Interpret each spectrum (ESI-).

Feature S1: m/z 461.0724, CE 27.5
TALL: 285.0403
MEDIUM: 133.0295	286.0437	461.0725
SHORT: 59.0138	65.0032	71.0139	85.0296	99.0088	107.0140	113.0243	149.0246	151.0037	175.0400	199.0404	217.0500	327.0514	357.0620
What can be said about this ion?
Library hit: Luteolin 7-glucuronide; C21H18O12; [M-H]-; O=C(O)C1OC(Oc2cc(O)c3c(=O)cc(-c4ccc(O)c(O)c4)oc3c2)C(O)C(O)C1O. The isomer Luteolin 3'-o-glucuronide (O=C(O)C1OC(Oc2cc(-c3cc(=O)c4c(O)cc(O)cc4o3)ccc2O)C(O)C(O)C1O) fits about as well.
Peak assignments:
- m/z 59.0138 C2H3O2-
- m/z 71.0139 C3H3O2-
- m/z 85.0296 C4H5O2-
- m/z 99.0088 C4H3O3-
- m/z 113.0243 C5H5O3-
- m/z 133.0295 C8H5O2-
- m/z 149.0246 C8H5O3-
- m/z 175.0400 C10H7O3-
- m/z 199.0404 C12H7O3-
- m/z 217.0500 C12H9O4-
- m/z 285.0403 C15H9O6-
- m/z 327.0514 C17H11O7-
- m/z 357.0620 C18H13O8-
- m/z 461.0725 C21H17O12- precursor

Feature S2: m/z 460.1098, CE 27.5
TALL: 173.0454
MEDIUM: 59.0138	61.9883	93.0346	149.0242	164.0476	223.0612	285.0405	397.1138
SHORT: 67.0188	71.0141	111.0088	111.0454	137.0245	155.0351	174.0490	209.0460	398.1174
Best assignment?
Precursor ion composition C18H22NO13-; no structure assigned.
Peak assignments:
- m/z 59.0138 C2H3O2-
- m/z 67.0188 C4H3O-
- m/z 71.0141 C3H3O2-
- m/z 93.0346 C6H5O-
- m/z 149.0242 C8H5O3-
- m/z 155.0351 C7H7O4-
- m/z 173.0454 C7H9O5-
- m/z 223.0612 C11H11O5-
- m/z 285.0405 C15H9O6-

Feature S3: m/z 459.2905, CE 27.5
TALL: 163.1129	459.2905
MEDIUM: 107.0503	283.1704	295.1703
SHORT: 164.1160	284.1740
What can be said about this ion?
Likely formula C31H40O3 ([M-H]-, ion C31H39O3-).
Peak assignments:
- m/z 107.0503 C7H7O-
- m/z 163.1129 C11H15O-
- m/z 283.1704 C19H23O2-
- m/z 295.1703 C20H23O2-
- m/z 459.2905 C31H39O3- precursor
Chance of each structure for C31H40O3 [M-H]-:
- Cc1cc(Cc2cc(C)cc(C(C)(C)C)c2O)c(O)c(Cc2cc(C)cc(C(C)(C)C)c2O)c1 (48%)
- CCCCc1cc(C)cc(Cc2cc(C)cc(Cc3cc(C)cc(CCCC)c3O)c2O)c1O (5%)
- other (47%)

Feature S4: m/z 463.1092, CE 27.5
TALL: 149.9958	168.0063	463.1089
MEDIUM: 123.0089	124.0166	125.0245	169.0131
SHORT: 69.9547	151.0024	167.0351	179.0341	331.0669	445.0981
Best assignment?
Likely formula C18H24O14 ([M-H]-, ion C18H23O14-).
Peak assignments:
- m/z 124.0166 C6H4O3-•
- m/z 125.0245 C6H5O3-
- m/z 168.0063 C7H4O5-•
- m/z 463.1089 C18H23O14- precursor

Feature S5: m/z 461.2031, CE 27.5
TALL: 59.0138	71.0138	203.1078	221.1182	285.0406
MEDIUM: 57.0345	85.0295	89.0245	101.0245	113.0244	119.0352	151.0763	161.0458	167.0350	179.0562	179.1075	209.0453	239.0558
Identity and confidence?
Likely formula C19H30O9 ([M+CH3COO]-, ion C21H33O11-).
Peak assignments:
- m/z 57.0345 C3H5O-
- m/z 59.0138 C2H3O2-
- m/z 71.0138 C3H3O2-
- m/z 85.0295 C4H5O2-
- m/z 89.0245 C3H5O3-
- m/z 101.0245 C4H5O3-
- m/z 113.0244 C5H5O3-
- m/z 119.0352 C4H7O4-
- m/z 151.0763 C9H11O2-
- m/z 161.0458 C6H9O5-
- m/z 167.0350 C8H7O4-
- m/z 179.0562 C6H11O6-
- m/z 179.1075 C11H15O2-
- m/z 203.1078 C13H15O2-
- m/z 209.0453 C10H9O5-
- m/z 221.1182 C13H17O3-
- m/z 239.0558 C11H11O6-

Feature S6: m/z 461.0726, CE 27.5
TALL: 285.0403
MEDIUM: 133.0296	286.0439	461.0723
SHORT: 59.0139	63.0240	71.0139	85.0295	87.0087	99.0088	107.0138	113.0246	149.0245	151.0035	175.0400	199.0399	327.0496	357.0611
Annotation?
C21H18O12, seen as [M-H]-. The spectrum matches Luteolin 7-glucuronide, O=C(O)C1OC(Oc2cc(O)c3c(=O)cc(-c4ccc(O)c(O)c4)oc3c2)C(O)C(O)C1O (MSI level 2). The spectrum does not separate it from Luteolin 3'-o-glucuronide (O=C(O)C1OC(Oc2cc(-c3cc(=O)c4c(O)cc(O)cc4o3)ccc2O)C(O)C(O)C1O).
Peak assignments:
- m/z 59.0139 C2H3O2-
- m/z 63.0240 C5H3-
- m/z 71.0139 C3H3O2-
- m/z 85.0295 C4H5O2-
- m/z 87.0087 C3H3O3-
- m/z 99.0088 C4H3O3-
- m/z 113.0246 C5H5O3-
- m/z 133.0296 C8H5O2-
- m/z 149.0245 C8H5O3-
- m/z 175.0400 C10H7O3-
- m/z 199.0399 C12H7O3-
- m/z 285.0403 C15H9O6-
- m/z 357.0611 C18H13O8-
- m/z 461.0723 C21H17O12- precursor

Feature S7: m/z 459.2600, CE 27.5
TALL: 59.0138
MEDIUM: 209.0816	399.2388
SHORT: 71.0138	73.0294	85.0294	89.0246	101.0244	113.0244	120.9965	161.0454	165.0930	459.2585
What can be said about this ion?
Ion formula C23H39O9-; adduct and structure open.
Peak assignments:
- m/z 59.0138 C2H3O2-
- m/z 71.0138 C3H3O2-
- m/z 161.0454 C6H9O5-
- m/z 209.0816 C11H13O4-
- m/z 399.2388 C21H35O7-
- m/z 459.2585 C23H39O9- precursor

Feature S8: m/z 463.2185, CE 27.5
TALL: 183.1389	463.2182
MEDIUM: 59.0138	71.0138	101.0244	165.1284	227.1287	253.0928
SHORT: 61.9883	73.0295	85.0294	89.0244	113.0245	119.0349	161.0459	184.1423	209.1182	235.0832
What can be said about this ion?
Likely formula C21H36O11 ([M-H]-, ion C21H35O11-).
Peak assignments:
- m/z 59.0138 C2H3O2-
- m/z 71.0138 C3H3O2-
- m/z 89.0244 C3H5O3-
- m/z 101.0244 C4H5O3-
- m/z 165.1284 C11H17O-
- m/z 183.1389 C11H19O2-
- m/z 227.1287 C12H19O4-
- m/z 253.0928 C9H17O8-
- m/z 463.2182 C21H35O11- precursor

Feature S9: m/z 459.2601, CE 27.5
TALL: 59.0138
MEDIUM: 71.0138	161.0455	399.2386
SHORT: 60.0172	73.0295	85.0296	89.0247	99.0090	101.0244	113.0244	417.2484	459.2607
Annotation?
Ion formula C23H39O9-; adduct and structure open.
Peak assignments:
- m/z 59.0138 C2H3O2-
- m/z 71.0138 C3H3O2-
- m/z 101.0244 C4H5O3-
- m/z 161.0455 C6H9O5-
- m/z 399.2386 C21H35O7-
- m/z 459.2607 C23H39O9- precursor

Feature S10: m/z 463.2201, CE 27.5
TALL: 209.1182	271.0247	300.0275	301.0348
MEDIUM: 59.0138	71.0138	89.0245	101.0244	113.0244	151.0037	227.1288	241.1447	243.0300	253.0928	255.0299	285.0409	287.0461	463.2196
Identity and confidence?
Likely formula C21H36O11 ([M-H]-, ion C21H35O11-).
Peak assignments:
- m/z 59.0138 C2H3O2-
- m/z 71.0138 C3H3O2-
- m/z 89.0245 C3H5O3-
- m/z 101.0244 C4H5O3-
- m/z 113.0244 C5H5O3-
- m/z 209.1182 C12H17O3-
- m/z 227.1288 C12H19O4-
- m/z 241.1447 C13H21O4-
- m/z 243.0300 C13H7O5-
- m/z 253.0928 C9H17O8-
- m/z 463.2196 C21H35O11- precursor

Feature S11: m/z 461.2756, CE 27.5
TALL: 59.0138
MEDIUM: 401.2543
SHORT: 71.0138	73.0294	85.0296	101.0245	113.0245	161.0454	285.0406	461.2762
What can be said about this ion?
Ion formula probably C23H41O9-.
Peak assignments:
- m/z 59.0138 C2H3O2-
- m/z 401.2543 C21H37O7-
- m/z 461.2762 C23H41O9- precursor

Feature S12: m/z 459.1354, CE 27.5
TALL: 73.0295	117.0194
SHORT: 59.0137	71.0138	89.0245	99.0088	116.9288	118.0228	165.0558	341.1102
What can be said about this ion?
Ion formula probably C16H27O15-.
Peak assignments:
- m/z 73.0295 C3H5O2-
- m/z 99.0088 C4H3O3-
- m/z 117.0194 C4H5O4-

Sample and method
Study organism: Biancaea decapetala
MS platform: Q Exactive
Title: Reference metabolome of Biancaea decapetala, several tissues, redundant spectra removed
